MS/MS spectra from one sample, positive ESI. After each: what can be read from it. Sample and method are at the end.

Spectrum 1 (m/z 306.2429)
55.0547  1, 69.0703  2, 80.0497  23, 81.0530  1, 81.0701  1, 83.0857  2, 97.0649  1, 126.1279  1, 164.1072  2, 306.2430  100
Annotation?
Ion formula C19H32NO2+; adduct and structure open. Estimated probability 1.00. RT 3.9 min.

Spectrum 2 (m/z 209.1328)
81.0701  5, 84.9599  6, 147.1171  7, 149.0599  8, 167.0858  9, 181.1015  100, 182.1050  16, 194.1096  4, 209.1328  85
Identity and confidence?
Ion formula C16H17+; adduct and structure open. Estimated probability 0.99. RT 3.7 min.
Structure candidates for C16H16 [M+H]+, most likely first: 0.13 1,2,3,6,7,8-hexahydropyrene, c1cc2c3c(ccc4c3c1CCC4)CCC2; 0.87 not listed

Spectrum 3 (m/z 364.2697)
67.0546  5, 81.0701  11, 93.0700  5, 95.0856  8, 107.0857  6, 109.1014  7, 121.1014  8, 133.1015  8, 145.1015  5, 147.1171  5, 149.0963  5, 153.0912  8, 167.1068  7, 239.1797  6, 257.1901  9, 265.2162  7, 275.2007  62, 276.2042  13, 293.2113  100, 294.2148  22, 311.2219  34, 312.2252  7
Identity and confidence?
C18H38NO6+; most likely C18H34O6 as [M+NH4]+. No structure assigned. Likely class: Fatty Acyls. Estimated probability 0.97. RT 3.8 min.
Structure candidates for C18H34O6 [M+NH4]+, most likely first: 0.46 Phloionic acid, O=C(O)CCCCCCCC(O)C(O)CCCCCCCC(=O)O; 0.54 not listed

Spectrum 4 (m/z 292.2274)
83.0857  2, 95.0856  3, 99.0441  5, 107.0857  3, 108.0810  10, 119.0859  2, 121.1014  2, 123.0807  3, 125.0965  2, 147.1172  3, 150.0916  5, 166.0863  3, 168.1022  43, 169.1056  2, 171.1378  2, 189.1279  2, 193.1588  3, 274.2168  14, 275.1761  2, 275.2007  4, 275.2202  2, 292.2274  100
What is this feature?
Ion formula C18H30NO2+; adduct and structure open. Estimated probability 0.98. RT 3.6 min.

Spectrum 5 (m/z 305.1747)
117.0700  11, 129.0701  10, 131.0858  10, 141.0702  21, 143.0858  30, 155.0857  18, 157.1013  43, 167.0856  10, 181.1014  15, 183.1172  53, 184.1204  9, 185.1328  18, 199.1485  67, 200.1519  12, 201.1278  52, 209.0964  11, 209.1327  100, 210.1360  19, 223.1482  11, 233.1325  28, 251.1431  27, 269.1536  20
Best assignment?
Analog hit: Compactin diol lactone | CC1C=CC2=CCCC(O)C2C1CCC1CC(O)CC(=O)O1 | [M+H]+ | delta -2.0157 | -H2. So [M+H]+ of C18H24O4. Treat the relationship as a lead only. RT 3.6 min.

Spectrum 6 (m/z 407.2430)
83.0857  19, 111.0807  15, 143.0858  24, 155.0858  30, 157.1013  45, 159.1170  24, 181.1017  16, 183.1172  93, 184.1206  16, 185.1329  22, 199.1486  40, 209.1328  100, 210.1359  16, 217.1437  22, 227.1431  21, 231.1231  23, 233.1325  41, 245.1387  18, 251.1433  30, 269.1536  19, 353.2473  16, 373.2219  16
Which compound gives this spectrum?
C23H35O6+; most likely C23H34O6 as [M+H]+. No structure assigned. Estimated probability 0.93. RT 3.7 min.

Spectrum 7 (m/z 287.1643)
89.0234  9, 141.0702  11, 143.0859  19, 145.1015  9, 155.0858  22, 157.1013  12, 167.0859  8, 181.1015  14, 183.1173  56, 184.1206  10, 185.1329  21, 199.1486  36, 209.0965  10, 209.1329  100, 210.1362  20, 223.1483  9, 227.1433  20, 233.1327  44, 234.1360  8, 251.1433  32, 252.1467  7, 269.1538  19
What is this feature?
Ion formula C18H23O3+; adduct and structure open. Estimated probability 1.00. RT 3.7 min.

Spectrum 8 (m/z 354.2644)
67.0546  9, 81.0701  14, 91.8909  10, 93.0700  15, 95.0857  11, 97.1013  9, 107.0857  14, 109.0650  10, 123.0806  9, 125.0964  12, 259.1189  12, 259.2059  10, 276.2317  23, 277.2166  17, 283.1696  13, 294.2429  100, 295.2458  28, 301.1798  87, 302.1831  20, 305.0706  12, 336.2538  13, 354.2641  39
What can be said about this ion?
Ion formula C20H36NO4+; adduct and structure open. Estimated probability 0.99. RT 3.7 min.

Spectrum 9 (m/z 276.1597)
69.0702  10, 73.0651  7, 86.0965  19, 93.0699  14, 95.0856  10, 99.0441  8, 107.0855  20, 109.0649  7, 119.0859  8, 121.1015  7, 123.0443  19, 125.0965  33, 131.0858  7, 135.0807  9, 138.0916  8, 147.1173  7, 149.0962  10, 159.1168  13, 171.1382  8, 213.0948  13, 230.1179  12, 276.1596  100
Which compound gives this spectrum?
Ion formula C16H22NO3+; adduct and structure open. Estimated probability 0.97. RT 3.6 min.

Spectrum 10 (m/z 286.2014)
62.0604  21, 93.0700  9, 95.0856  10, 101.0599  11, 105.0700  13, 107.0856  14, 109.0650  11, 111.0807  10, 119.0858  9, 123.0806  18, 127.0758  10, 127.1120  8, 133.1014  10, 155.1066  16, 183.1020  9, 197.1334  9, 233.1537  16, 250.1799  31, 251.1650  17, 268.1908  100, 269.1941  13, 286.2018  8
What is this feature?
Ion formula C15H28NO4+; adduct and structure open. Estimated probability 0.99. RT 3.6 min.

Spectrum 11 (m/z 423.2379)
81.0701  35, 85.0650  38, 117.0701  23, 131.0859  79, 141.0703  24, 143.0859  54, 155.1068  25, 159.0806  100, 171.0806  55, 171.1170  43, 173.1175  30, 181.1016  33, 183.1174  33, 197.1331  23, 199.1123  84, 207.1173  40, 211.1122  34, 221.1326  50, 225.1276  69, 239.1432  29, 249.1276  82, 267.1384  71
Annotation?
C23H35O7+; most likely C23H34O7 as [M+H]+. No structure assigned. Estimated probability 0.92. RT 3.8 min.
Structure candidates for C23H34O7 [M+H]+, most likely first: 0.22 CCC(C)C(=O)OC1CC(=O)C=C2C=CC(C)C(CCC(O)CC(O)CC(=O)O)C21; 0.09 CCC(C)C(=O)OC1CC=CC2=CC(=O)C(C)C(CCC(O)CC(O)CC(=O)O)C21; 0.03 CCC(C)C(=O)OC1CC(O)C2OC23C=CC(C)C(CCC2CC(O)CC(=O)O2)C13; 0.66 not listed

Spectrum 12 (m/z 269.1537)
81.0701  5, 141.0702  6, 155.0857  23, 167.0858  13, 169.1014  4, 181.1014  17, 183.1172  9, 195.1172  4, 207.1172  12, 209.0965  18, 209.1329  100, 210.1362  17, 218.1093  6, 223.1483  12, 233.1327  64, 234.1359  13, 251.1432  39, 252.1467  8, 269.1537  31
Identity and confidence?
Ion formula C18H21O2+; adduct and structure open. Estimated probability 0.98. Co-elutes with scan 6, which gives this ion as a fragment: possibly formed in the source. RT 3.6 min.

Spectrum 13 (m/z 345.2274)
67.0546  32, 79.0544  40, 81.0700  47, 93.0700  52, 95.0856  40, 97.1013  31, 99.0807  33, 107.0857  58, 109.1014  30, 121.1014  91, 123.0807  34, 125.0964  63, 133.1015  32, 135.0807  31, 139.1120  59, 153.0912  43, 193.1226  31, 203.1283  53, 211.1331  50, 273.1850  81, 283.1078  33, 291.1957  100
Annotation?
C18H33O6+; most likely C18H32O6 as [M+H]+. No structure assigned. Estimated probability 0.78. RT 3.7 min.

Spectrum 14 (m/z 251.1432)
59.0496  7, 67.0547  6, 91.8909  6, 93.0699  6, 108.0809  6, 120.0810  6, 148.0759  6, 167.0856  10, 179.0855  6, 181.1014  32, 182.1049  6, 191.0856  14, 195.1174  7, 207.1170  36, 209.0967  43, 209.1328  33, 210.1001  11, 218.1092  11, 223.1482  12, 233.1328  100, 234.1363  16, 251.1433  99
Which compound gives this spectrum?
Ion formula C18H19O+; adduct and structure open. Estimated probability 0.99. May be an in-source fragment of scan 12. RT 3.7 min.

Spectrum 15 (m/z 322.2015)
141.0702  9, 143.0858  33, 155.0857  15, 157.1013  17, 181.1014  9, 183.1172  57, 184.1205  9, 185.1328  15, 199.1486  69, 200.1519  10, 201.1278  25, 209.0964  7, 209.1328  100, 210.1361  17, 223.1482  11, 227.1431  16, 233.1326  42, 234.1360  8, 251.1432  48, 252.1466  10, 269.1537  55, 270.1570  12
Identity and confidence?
C18H28NO4+; most likely C18H24O4 as [M+NH4]+. No structure assigned. Estimated probability 0.99. RT 3.6 min.

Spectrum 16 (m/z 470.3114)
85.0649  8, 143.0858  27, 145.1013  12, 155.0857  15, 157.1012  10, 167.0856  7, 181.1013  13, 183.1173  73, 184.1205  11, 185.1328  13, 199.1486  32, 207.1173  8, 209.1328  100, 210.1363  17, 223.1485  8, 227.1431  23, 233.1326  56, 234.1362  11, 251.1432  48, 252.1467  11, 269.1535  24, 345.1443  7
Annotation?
C25H44NO7+; most likely C25H40O7 as [M+NH4]+. No structure assigned. Estimated probability 0.97. RT 3.7 min.
Structure candidates for C25H40O7 [M+NH4]+, most likely first: 0.04 CCCC(C)(C)C(=O)OC1CC(O)C=C2C=CC(C)C(CCC(O)CC(O)CC(=O)O)C21; 0.04 CCC(C)C(=O)OC1CC(O)C=C2C=CC(C)C(CCC(CC(O)CC(=O)OC)OC)C21; 0.03 CCOC(=O)CC(O)CC(O)CCC1C(C)C=CC2=CC(O)CC(OC(=O)C(C)CC)C21 (in silico); 0.89 not listed

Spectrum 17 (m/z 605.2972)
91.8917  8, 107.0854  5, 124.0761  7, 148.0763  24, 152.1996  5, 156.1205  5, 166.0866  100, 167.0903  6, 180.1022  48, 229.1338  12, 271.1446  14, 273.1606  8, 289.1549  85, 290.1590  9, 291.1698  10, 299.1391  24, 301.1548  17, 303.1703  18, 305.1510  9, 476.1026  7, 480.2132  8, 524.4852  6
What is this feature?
Ion formula C33H41N4O7+; adduct and structure open. Likely class: Tetrapyrroles and derivatives. Estimated probability 0.92. RT 3.8 min.

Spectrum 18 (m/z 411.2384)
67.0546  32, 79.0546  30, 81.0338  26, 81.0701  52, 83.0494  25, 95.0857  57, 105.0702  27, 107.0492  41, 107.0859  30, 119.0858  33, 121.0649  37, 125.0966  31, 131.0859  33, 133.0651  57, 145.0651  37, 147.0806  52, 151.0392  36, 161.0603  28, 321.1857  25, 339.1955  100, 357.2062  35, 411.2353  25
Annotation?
C22H35O7+; most likely C22H34O7 as [M+H]+. No structure assigned. Estimated probability 0.98. RT 3.8 min.

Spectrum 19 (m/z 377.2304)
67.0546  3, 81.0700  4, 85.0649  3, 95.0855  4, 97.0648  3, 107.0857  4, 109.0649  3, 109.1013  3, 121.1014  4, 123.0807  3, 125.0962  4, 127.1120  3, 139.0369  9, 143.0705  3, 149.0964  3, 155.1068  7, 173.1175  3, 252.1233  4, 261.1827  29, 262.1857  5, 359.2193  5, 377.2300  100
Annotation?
C20H34NaO5+; most likely C20H34O5 as [M+Na]+. No structure assigned. Estimated probability 0.96. RT 3.7 min.

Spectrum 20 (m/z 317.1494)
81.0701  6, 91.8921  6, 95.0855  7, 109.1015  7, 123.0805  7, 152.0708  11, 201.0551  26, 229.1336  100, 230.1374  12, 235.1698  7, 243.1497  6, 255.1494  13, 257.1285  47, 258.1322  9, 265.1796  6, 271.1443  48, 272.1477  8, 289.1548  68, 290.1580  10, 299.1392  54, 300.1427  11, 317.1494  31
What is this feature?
Ion formula C17H21N2O4+; adduct and structure open. Likely class: Tetrapyrroles and derivatives. Estimated probability 1.00. RT 3.8 min.

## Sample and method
Source: Homo sapiens
MS platform: Q Exactive
Study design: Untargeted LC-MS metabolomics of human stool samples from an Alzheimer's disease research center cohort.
Material: stool
Title: U19 Stanford ADRC Samples
Keywords: metabolomics, stool samples
